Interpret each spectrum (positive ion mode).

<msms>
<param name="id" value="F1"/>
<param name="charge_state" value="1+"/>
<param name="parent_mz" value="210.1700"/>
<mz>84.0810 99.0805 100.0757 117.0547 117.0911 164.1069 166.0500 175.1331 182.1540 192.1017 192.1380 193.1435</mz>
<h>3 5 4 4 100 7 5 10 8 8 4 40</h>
<assignment>"" "C6H11O+" "" "" "C6H13O2+ (loss of C3H11NO2)" "" "" "C9H19O3+ (loss of H2O + NH3)" "" "" "" "C9H21O4+ (loss of NH3)"</assignment>
</msms>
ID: C9H24NO4+; most likely C9H20O4 as [M+NH4]+. No structure assigned. Estimated probability 0.96. Eluted at 3.4 min.
Structure candidates for C9H20O4 [M+NH4]+, most likely first: 0.12 1-[2-(2-hydroxypropoxy)propoxy]propan-2-ol, CC(O)COCC(C)OCC(C)O; 0.08 3-[3-(3-hydroxypropoxy)propoxy]propan-1-ol, OCCCOCCCOCCCO; 0.80 not listed

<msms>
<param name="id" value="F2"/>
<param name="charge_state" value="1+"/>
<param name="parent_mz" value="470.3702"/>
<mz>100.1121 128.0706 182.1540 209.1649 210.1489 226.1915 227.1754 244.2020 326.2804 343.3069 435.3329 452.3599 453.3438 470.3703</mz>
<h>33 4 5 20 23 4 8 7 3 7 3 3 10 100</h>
<assignment>"C6H14N+" "C6H10NO2+" "C11H20NO+" "C12H21N2O+" "C12H20NO2+" "C12H24N3O+" "C12H23N2O2+" "C12H26N3O2+" "C18H36N3O2+" "C18H39N4O2+" "C24H43N4O3+ (loss of H2O + NH3)" "C24H46N5O3+ (loss of H2O)" "C24H45N4O4+ (loss of NH3)" "C24H48N5O4+ (precursor)"</assignment>
</msms>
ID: C24H48N5O4+; most likely C24H47N5O4 as [M+H]+. No structure assigned. Estimated probability 0.99. Eluted at 3.4 min.

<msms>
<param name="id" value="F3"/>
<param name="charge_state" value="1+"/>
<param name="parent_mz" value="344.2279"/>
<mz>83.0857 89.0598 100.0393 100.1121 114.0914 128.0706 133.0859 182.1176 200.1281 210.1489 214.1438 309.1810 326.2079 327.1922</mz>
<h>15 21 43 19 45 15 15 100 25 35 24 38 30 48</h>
<assignment>"C6H11+" "C4H9O2+" "" "" "" "" "C6H13O3+" "C10H16NO2+" "" "C12H20NO2+" "C11H20NO3+" "" "" ""</assignment>
</msms>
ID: Ion formula C14H34NO8+; adduct and structure open. Estimated probability 0.91. Eluted at 3.4 min.

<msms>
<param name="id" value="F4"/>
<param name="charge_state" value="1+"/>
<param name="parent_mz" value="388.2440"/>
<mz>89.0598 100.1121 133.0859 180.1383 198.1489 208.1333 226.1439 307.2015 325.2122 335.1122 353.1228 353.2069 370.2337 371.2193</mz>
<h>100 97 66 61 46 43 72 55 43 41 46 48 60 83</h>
<assignment>"C4H9O2+" "C6H14N+" "C6H13O3+" "C11H18NO+" "C11H20NO2+" "C12H18NO2+" "C12H20NO3+" "C17H27N2O3+ (loss of CH7NO3)" "C17H29N2O4+ (loss of CH5NO2)" "" "" "C18H29N2O5+ (loss of H2O + NH3)" "C18H32N3O5+ (loss of H2O)" ""</assignment>
</msms>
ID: Ion formula C18H34N3O6+; adduct and structure open. Estimated probability 0.96. Eluted at 3.4 min.

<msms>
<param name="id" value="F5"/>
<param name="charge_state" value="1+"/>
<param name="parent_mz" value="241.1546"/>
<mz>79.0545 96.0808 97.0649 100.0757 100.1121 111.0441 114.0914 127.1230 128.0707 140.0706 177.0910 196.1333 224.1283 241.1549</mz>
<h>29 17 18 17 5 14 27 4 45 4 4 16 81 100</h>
<assignment>"C6H7+" "C6H10N+" "C6H9O+" "C5H10NO+" "C6H14N+" "C6H7O2+" "C6H12NO+" "C7H15N2+" "C6H10NO2+" "C7H10NO2+" "C11H13O2+ (loss of CH8N2O)" "C11H18NO2+ (loss of CH3NO)" "C12H18NO3+ (loss of NH3)" "C12H21N2O3+ (precursor)"</assignment>
</msms>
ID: Ion formula C12H21N2O3+; adduct and structure open. Estimated probability 0.97. Eluted at 3.4 min.

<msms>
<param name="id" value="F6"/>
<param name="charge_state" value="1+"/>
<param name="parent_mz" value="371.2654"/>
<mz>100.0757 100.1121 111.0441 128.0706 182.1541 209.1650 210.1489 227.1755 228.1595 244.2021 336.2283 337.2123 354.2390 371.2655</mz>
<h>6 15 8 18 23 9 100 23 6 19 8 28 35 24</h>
<assignment>"C5H10NO+" "C6H14N+" "C6H7O2+" "C6H10NO2+" "C11H20NO+" "C12H21N2O+" "C12H20NO2+" "C12H23N2O2+" "C12H22NO3+" "C12H26N3O2+" "C18H30N3O3+ (loss of H2O + NH3)" "" "C18H32N3O4+ (loss of NH3)" "C18H35N4O4+ (precursor)"</assignment>
</msms>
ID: Ion formula C18H35N4O4+; adduct and structure open. Estimated probability 1.00. Eluted at 3.4 min.

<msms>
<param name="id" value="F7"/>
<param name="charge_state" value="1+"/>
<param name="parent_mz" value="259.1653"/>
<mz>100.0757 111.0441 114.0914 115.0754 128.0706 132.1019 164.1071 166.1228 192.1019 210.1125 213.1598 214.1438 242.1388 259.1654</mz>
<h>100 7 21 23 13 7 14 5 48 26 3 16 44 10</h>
<assignment>"C5H10NO+" "C6H7O2+" "C6H12NO+" "C6H11O2+" "C6H10NO2+" "C6H14NO2+" "C10H14NO+ (loss of C2H9NO3)" "C10H16NO+ (loss of C2H7NO3)" "C11H14NO2+ (loss of CH9NO2)" "C11H16NO3+ (loss of CH7NO)" "" "C11H20NO3+ (loss of CH3NO)" "C12H20NO4+ (loss of NH3)" "C12H23N2O4+ (precursor)"</assignment>
</msms>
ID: C12H23N2O4+; most likely C12H22N2O4 as [M+H]+. No structure assigned. Estimated probability 0.81. Eluted at 3.4 min.

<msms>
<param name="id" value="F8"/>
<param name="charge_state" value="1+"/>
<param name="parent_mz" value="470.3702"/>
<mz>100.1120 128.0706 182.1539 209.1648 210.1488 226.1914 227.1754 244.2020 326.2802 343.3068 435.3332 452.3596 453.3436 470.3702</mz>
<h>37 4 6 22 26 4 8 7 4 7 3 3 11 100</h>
<assignment>"C6H14N+" "C6H10NO2+" "C11H20NO+" "C12H21N2O+" "C12H20NO2+" "C12H24N3O+" "C12H23N2O2+" "C12H26N3O2+" "C18H36N3O2+" "C18H39N4O2+" "C24H43N4O3+ (loss of H2O + NH3)" "C24H46N5O3+ (loss of H2O)" "C24H45N4O4+ (loss of NH3)" "C24H48N5O4+ (precursor)"</assignment>
</msms>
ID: C24H48N5O4+; most likely C24H47N5O4 as [M+H]+. No structure assigned. Estimated probability 0.99. Eluted at 3.5 min.

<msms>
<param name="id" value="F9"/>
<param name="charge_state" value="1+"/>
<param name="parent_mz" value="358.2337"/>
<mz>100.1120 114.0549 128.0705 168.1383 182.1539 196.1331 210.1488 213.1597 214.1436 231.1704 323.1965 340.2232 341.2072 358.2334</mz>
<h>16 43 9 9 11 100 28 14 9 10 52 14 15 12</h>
<assignment>"C6H14N+" "C5H8NO2+" "C6H10NO2+" "C10H18NO+" "C11H20NO+" "C11H18NO2+" "C12H20NO2+" "C11H21N2O2+" "C11H20NO3+" "C11H23N2O3+" "C17H27N2O4+ (loss of H2O + NH3)" "C17H30N3O4+ (loss of H2O)" "C17H29N2O5+ (loss of NH3)" "C17H32N3O5+ (precursor)"</assignment>
</msms>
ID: C17H32N3O5+; most likely C17H31N3O5 as [M+H]+. No structure assigned. Estimated probability 0.95. Eluted at 3.5 min.

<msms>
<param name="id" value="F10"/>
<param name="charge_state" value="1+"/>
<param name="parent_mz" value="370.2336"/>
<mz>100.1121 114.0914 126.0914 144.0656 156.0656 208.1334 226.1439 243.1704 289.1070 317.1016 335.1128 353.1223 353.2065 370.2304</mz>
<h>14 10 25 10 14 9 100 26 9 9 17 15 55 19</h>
<assignment>"C6H14N+" "C6H12NO+" "C7H12NO+" "C6H10NO3+" "C7H10NO3+" "C12H18NO2+" "C12H20NO3+" "C12H23N2O3+" "" "" "" "" "C18H29N2O5+ (loss of NH3)" "C18H32N3O5+ (precursor)"</assignment>
</msms>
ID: Ion formula C18H32N3O5+; adduct and structure open. Estimated probability 0.91. Eluted at 3.5 min.

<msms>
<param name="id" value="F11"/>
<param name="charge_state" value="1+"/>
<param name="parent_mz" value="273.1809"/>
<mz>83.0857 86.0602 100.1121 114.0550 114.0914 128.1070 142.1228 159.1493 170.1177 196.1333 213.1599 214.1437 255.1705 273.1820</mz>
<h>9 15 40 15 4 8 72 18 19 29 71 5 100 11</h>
<assignment>"C6H11+" "C4H8NO+" "C6H14N+" "C5H8NO2+" "" "C7H14NO+" "C8H16NO+" "C8H19N2O+" "C9H16NO2+" "C11H18NO2+ (loss of C2H7NO2)" "C11H21N2O2+ (loss of C2H4O2)" "C11H20NO3+ (loss of C2H5NO)" "C13H23N2O3+ (loss of H2O)" "C13H25N2O4+ (precursor)"</assignment>
</msms>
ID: C13H25N2O4+; most likely C13H24N2O4 as [M+H]+. No structure assigned. Estimated probability 0.99. Eluted at 3.5 min.
Structure candidates for C13H24N2O4 [M+H]+, most likely first: 0.10 CC(=O)NCCCCCCNC(=O)CCCC(=O)O (in silico); 0.90 not listed

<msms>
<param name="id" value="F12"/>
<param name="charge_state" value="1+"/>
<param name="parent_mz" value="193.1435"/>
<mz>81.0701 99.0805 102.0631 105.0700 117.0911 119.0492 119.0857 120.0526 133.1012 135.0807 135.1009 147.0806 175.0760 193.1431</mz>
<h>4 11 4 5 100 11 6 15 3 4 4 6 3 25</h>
<assignment>"" "C6H11O+ (loss of C3H10O3)" "" "C8H9+ (loss of CH12O4)" "C6H13O2+ (loss of C3H8O2)" "" "" "" "" "" "" "" "" "C9H21O4+ (precursor)"</assignment>
</msms>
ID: C9H21O4+; most likely C9H20O4 as [M+H]+. No structure assigned. Estimated probability 0.94. Eluted at 3.6 min.
Structure candidates for C9H20O4 [M+H]+, most likely first: 0.06 3-[3-(3-hydroxypropoxy)propoxy]propan-1-ol, OCCCOCCCOCCCO; 0.06 1-[2-(2-hydroxypropoxy)propoxy]propan-2-ol, CC(O)COCC(C)OCC(C)O; 0.04 2-[2-(2-hydroxypropoxy)propoxy]propan-1-ol, CC(O)COC(C)COC(C)CO; 0.04 2-[1-(2-hydroxypropoxy)propan-2-yloxy]propan-1-ol, CC(O)COCC(C)OC(C)CO; 0.80 not listed

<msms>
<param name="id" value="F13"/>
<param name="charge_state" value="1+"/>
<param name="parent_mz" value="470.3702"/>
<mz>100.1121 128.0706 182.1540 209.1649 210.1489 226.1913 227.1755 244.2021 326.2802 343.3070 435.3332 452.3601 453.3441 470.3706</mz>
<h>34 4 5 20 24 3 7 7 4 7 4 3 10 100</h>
<assignment>"C6H14N+" "C6H10NO2+" "C11H20NO+" "C12H21N2O+" "C12H20NO2+" "C12H24N3O+" "C12H23N2O2+" "C12H26N3O2+" "C18H36N3O2+" "C18H39N4O2+" "C24H43N4O3+ (loss of H2O + NH3)" "C24H46N5O3+ (loss of H2O)" "C24H45N4O4+ (loss of NH3)" "C24H48N5O4+ (precursor)"</assignment>
</msms>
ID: C24H48N5O4+; most likely C24H47N5O4 as [M+H]+. No structure assigned. Estimated probability 0.99. Eluted at 3.6 min.

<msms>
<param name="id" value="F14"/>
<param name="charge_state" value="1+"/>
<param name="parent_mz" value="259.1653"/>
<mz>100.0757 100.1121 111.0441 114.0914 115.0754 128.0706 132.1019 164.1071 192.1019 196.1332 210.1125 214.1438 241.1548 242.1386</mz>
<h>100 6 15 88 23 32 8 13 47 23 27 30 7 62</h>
<assignment>"C5H10NO+" "C6H14N+" "C6H7O2+" "C6H12NO+" "C6H11O2+" "C6H10NO2+" "C6H14NO2+" "C10H14NO+ (loss of C2H9NO3)" "C11H14NO2+ (loss of CH9NO2)" "C11H18NO2+ (loss of CH5NO2)" "C11H16NO3+ (loss of CH7NO)" "C11H20NO3+ (loss of CH3NO)" "C12H21N2O3+ (loss of H2O)" "C12H20NO4+ (loss of NH3)"</assignment>
</msms>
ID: C12H23N2O4+; most likely C12H22N2O4 as [M+H]+. No structure assigned. Estimated probability 0.77. Eluted at 3.6 min.

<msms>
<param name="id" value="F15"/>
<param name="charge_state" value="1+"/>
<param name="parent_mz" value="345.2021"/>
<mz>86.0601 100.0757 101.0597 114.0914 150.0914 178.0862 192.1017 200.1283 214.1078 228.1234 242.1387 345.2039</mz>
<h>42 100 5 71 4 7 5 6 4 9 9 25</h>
<assignment>"C4H8NO+" "C5H10NO+" "C5H9O2+" "C6H12NO+" "C9H12NO+" "C10H12NO2+" "" "C10H18NO3+" "C10H16NO4+" "C11H18NO4+" "C12H20NO4+" "C16H29N2O6+ (precursor)"</assignment>
</msms>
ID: C16H29N2O6+; most likely C16H28N2O6 as [M+H]+. No structure assigned. Estimated probability 0.96. Eluted at 3.6 min.
Structure candidates for C16H28N2O6 [M+H]+, most likely first: 0.15 O=C(O)CCCNC(=O)CCCCCCC(=O)NCCCC(=O)O; 0.14 O=C(O)CCCCCNC(=O)CCCCC(=O)NCCCC(=O)O (in silico); 0.71 not listed

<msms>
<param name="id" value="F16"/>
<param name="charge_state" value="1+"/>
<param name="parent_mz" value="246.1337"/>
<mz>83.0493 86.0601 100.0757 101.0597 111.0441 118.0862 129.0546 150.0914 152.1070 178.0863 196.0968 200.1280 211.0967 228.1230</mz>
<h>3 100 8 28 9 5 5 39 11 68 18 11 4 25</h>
<assignment>"" "C4H8NO+" "C5H10NO+" "C5H9O2+" "C6H7O2+" "C5H12NO2+" "C6H9O3+" "C9H12NO+ (loss of C2H8O4)" "C9H14NO+ (loss of C2H6O4)" "C10H12NO2+ (loss of CH8O3)" "C10H14NO3+ (loss of CH6O2)" "C10H18NO3+ (loss of CH2O2)" "" "C11H18NO4+ (loss of H2O)"</assignment>
</msms>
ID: C11H20NO5+; most likely C11H19NO5 as [M+H]+. No structure assigned. Class: Carboxylic acids and derivatives. Estimated probability 0.98. Eluted at 3.6 min.
Structure candidates for C11H19NO5 [M+H]+, most likely first: 0.17 6-[(4-methoxy-4-oxobutyl)amino]-6-oxohexanoic acid, COC(=O)CCCNC(=O)CCCCC(=O)O; 0.83 not listed

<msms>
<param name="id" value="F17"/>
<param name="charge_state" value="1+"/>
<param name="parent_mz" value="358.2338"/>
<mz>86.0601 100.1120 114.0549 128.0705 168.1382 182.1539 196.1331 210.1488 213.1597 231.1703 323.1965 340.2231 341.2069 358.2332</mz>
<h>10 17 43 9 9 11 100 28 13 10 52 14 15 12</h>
<assignment>"C4H8NO+" "C6H14N+" "C5H8NO2+" "C6H10NO2+" "C10H18NO+" "C11H20NO+" "C11H18NO2+" "C12H20NO2+" "C11H21N2O2+" "C11H23N2O3+" "C17H27N2O4+ (loss of H2O + NH3)" "C17H30N3O4+ (loss of H2O)" "C17H29N2O5+ (loss of NH3)" "C17H32N3O5+ (precursor)"</assignment>
</msms>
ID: C17H32N3O5+; most likely C17H31N3O5 as [M+H]+. No structure assigned. Estimated probability 0.95. Eluted at 3.6 min.

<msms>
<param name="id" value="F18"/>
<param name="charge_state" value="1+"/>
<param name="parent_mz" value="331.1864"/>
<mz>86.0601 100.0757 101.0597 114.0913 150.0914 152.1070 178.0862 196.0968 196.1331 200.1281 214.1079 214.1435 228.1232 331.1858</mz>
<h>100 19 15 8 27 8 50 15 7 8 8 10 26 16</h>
<assignment>"C4H8NO+" "C5H10NO+" "C5H9O2+" "C6H12NO+" "C9H12NO+" "C9H14NO+" "C10H12NO2+" "C10H14NO3+" "C11H18NO2+" "C10H18NO3+" "C10H16NO4+" "C11H20NO3+" "C11H18NO4+" "C15H27N2O6+ (precursor)"</assignment>
</msms>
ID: C15H27N2O6+; most likely C15H26N2O6 as [M+H]+. No structure assigned. Estimated probability 0.99. Eluted at 3.6 min.
Structure candidates for C15H26N2O6 [M+H]+, most likely first: 0.10 O=C(O)CCCNC(=O)CCCCCC(=O)NCCCC(=O)O; 0.90 not listed

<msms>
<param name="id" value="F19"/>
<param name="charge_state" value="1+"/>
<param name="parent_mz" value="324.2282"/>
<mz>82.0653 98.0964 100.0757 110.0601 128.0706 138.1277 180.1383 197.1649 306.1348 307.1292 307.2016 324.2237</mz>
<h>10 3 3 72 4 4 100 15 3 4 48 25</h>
<assignment>"C5H8N+" "" "" "C6H8NO+" "" "" "C11H18NO+" "C11H21N2O+" "" "" "C17H27N2O3+ (loss of NH3)" ""</assignment>
</msms>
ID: Ion formula C17H30N3O3+; adduct and structure open. Estimated probability 0.97. Eluted at 3.6 min.

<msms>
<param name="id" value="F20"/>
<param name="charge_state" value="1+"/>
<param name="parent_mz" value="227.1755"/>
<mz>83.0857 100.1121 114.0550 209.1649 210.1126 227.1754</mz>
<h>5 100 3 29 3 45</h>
<assignment>"C6H11+" "C6H14N+" "" "C12H21N2O+ (loss of H2O)" "" "C12H23N2O2+ (precursor)"</assignment>
</msms>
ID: Ion formula C12H23N2O2+; adduct and structure open. Estimated probability 1.00. Eluted at 3.6 min.

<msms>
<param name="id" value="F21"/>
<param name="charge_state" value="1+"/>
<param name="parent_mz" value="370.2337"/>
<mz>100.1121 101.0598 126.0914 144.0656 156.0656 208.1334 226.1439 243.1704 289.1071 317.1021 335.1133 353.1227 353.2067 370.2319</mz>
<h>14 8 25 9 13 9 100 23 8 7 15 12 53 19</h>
<assignment>"C6H14N+" "C5H9O2+" "C7H12NO+" "C6H10NO3+" "C7H10NO3+" "C12H18NO2+" "C12H20NO3+" "C12H23N2O3+" "" "" "" "" "C18H29N2O5+ (loss of NH3)" "C18H32N3O5+ (precursor)"</assignment>
</msms>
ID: Ion formula C18H32N3O5+; adduct and structure open. Estimated probability 0.91. Eluted at 3.6 min.

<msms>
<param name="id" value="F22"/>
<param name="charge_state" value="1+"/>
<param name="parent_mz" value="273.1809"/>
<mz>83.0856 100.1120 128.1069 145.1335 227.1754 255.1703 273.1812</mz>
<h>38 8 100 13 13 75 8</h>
<assignment>"C6H11+" "C6H14N+" "C7H14NO+" "C7H17N2O+" "C12H23N2O2+ (loss of CH2O2)" "C13H23N2O3+ (loss of H2O)" "C13H25N2O4+ (precursor)"</assignment>
</msms>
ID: C13H25N2O4+; most likely C13H24N2O4 as [M+H]+. No structure assigned. Estimated probability 0.91. Eluted at 3.6 min.

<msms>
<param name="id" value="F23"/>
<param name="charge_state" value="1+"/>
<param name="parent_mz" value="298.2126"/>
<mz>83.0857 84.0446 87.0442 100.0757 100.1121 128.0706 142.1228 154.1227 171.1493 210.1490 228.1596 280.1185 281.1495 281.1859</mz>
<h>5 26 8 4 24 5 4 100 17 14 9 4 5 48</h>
<assignment>"C6H11+" "C4H6NO+" "C4H7O2+" "C5H10NO+" "C6H14N+" "C6H10NO2+" "" "C9H16NO+" "C9H19N2O+" "C12H20NO2+ (loss of C3H8N2O)" "C12H22NO3+ (loss of C3H6N2)" "" "" "C15H25N2O3+ (loss of NH3)"</assignment>
</msms>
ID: Ion formula C15H28N3O3+; adduct and structure open. Estimated probability 0.97. Eluted at 3.7 min.

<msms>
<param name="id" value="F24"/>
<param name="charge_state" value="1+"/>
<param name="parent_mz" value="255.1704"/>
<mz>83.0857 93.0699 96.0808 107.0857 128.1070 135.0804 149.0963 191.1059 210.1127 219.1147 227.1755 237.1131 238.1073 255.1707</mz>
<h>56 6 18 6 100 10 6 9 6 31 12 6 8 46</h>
<assignment>"C6H11+" "C7H9+" "C6H10N+" "C8H11+" "C7H14NO+" "C9H11O+" "C10H13O+" "C12H15O2+ (loss of CH8N2O)" "C11H16NO3+ (loss of C2H7N)" "" "C12H23N2O2+ (loss of CO)" "" "" "C13H23N2O3+ (precursor)"</assignment>
</msms>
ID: Ion formula C13H23N2O3+; adduct and structure open. Another ion of the same compound would help confirm this. Estimated probability 0.94. Eluted at 3.7 min.

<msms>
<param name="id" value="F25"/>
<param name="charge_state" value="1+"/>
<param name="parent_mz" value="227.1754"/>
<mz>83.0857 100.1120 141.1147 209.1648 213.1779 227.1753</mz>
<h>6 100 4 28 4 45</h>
<assignment>"C6H11+" "C6H14N+" "" "C12H21N2O+ (loss of H2O)" "" "C12H23N2O2+ (precursor)"</assignment>
</msms>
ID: Ion formula C12H23N2O2+; adduct and structure open. Estimated probability 0.99. Eluted at 3.7 min.

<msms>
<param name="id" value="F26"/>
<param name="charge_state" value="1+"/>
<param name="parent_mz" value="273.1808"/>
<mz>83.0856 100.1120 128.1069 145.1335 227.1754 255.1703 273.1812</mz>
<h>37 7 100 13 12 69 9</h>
<assignment>"C6H11+" "C6H14N+" "C7H14NO+" "C7H17N2O+" "C12H23N2O2+ (loss of CH2O2)" "C13H23N2O3+ (loss of H2O)" "C13H25N2O4+ (precursor)"</assignment>
</msms>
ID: C13H25N2O4+; most likely C13H24N2O4 as [M+H]+. No structure assigned. Estimated probability 0.91. Eluted at 3.7 min.

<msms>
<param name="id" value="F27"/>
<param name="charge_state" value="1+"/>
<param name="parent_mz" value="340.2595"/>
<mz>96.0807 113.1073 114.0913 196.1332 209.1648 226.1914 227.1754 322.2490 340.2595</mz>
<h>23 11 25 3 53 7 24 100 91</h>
<assignment>"C6H10N+" "C6H13N2+" "C6H12NO+" "" "C12H21N2O+" "C12H24N3O+" "C12H23N2O2+" "C18H32N3O2+ (loss of H2O)" "C18H34N3O3+ (precursor)"</assignment>
</msms>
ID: Ion formula C18H34N3O3+; adduct and structure open. Estimated probability 0.99. Eluted at 3.7 min.

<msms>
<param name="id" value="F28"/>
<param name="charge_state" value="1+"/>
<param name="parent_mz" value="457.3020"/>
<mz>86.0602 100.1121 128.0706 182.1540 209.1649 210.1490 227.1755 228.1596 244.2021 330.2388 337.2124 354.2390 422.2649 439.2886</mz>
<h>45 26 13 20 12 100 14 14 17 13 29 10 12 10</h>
<assignment>"C4H8NO+" "C6H14N+" "C6H10NO2+" "C11H20NO+" "C12H21N2O+" "C12H20NO2+" "C12H23N2O2+" "C12H22NO3+" "C12H26N3O2+" "C16H32N3O4+" "C18H29N2O4+" "C18H32N3O4+" "C22H36N3O5+ (loss of H2O + NH3)" ""</assignment>
</msms>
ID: C22H41N4O6+; most likely C22H40N4O6 as [M+H]+. No structure assigned. Estimated probability 0.98. Eluted at 3.7 min.
Structure candidates for C22H40N4O6 [M+H]+, most likely first: 0.16 NC(=O)CCCCC(=O)NCCCCCCNC(=O)CCCCC(=O)NCCCC(=O)O (in silico); 0.84 not listed

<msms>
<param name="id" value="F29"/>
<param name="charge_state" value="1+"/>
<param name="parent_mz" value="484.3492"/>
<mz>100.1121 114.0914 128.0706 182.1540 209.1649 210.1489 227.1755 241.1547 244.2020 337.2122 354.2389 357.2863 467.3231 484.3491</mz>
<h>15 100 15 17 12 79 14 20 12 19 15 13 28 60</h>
<assignment>"C6H14N+" "C6H12NO+" "C6H10NO2+" "C11H20NO+" "C12H21N2O+" "C12H20NO2+" "C12H23N2O2+" "C12H21N2O3+" "C12H26N3O2+" "C18H29N2O4+" "C18H32N3O4+" "C18H37N4O3+" "C24H43N4O5+ (loss of NH3)" "C24H46N5O5+ (precursor)"</assignment>
</msms>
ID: C24H46N5O5+; most likely C24H45N5O5 as [M+H]+. No structure assigned. Estimated probability 0.98. Eluted at 3.8 min.

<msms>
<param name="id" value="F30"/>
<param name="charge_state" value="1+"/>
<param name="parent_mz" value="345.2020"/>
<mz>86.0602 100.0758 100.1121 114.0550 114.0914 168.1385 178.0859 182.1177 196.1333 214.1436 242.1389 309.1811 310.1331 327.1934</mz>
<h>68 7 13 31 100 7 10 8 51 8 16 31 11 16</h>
<assignment>"C4H8NO+" "C5H10NO+" "C6H14N+" "C5H8NO2+" "C6H12NO+" "C10H18NO+" "C10H12NO2+" "C10H16NO2+" "C11H18NO2+" "C11H20NO3+" "C12H20NO4+" "C16H25N2O4+ (loss of 2 H2O)" "" ""</assignment>
</msms>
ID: C16H29N2O6+; most likely C16H28N2O6 as [M+H]+. No structure assigned. Estimated probability 0.83. Eluted at 3.8 min.
Structure candidates for C16H28N2O6 [M+H]+, most likely first: 0.21 O=C(O)CCCNC(=O)CCCCCCC(=O)NCCCC(=O)O; 0.08 O=C(O)CCCC(=O)NCCCCCCNC(=O)CCCC(=O)O (in silico); 0.71 not listed

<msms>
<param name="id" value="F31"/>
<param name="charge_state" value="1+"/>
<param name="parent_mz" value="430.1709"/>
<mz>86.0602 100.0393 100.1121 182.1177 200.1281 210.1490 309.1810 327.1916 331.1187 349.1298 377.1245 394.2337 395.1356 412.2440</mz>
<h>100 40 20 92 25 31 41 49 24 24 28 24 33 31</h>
<assignment>"" "" "" "C10H16NO2+" "C10H18NO3+" "C12H20NO2+" "" "" "C18H19O6+ (loss of CH9NO4)" "" "" "" "" ""</assignment>
</msms>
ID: Ion formula C19H28NO10+; adduct and structure open. Estimated probability 0.99. Eluted at 3.8 min.

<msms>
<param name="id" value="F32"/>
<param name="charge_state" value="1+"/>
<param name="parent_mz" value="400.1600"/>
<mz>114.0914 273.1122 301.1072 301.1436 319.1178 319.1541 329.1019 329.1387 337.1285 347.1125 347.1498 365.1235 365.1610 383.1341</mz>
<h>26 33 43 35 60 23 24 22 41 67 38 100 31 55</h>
<assignment>"" "C16H17O4+" "C17H17O5+ (loss of CH9NO4)" "" "C17H19O6+ (loss of CH7NO3)" "" "C18H17O6+ (loss of H9NO3)" "" "C17H21O7+ (loss of CH5NO2)" "C18H19O7+ (loss of 2 H2O + NH3)" "" "C18H21O8+ (loss of H2O + NH3)" "" "C18H23O9+ (loss of NH3)"</assignment>
</msms>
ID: Ion formula C18H26NO9+; adduct and structure open. Estimated probability 1.00. Eluted at 3.8 min.

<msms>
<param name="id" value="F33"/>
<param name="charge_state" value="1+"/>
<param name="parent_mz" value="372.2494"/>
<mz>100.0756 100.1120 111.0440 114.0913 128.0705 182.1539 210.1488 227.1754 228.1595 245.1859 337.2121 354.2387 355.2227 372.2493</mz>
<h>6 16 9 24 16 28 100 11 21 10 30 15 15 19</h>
<assignment>"C5H10NO+" "C6H14N+" "C6H7O2+" "C6H12NO+" "C6H10NO2+" "C11H20NO+" "C12H20NO2+" "C12H23N2O2+" "C12H22NO3+" "C12H25N2O3+" "C18H29N2O4+ (loss of H2O + NH3)" "C18H32N3O4+ (loss of H2O)" "C18H31N2O5+ (loss of NH3)" "C18H34N3O5+ (precursor)"</assignment>
</msms>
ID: Ion formula C18H34N3O5+; adduct and structure open. Estimated probability 0.98. Eluted at 3.8 min.

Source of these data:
Source given for the study: environmental samples
Mass spectrometer: Q Exactive
Study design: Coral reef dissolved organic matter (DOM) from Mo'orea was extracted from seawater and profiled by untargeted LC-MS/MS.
Method: Q Exactive LC-MS/MS, PPL extract
Setting: coral reef, Mo'orea
Material: seawater DOM (PPL extract)
Dataset: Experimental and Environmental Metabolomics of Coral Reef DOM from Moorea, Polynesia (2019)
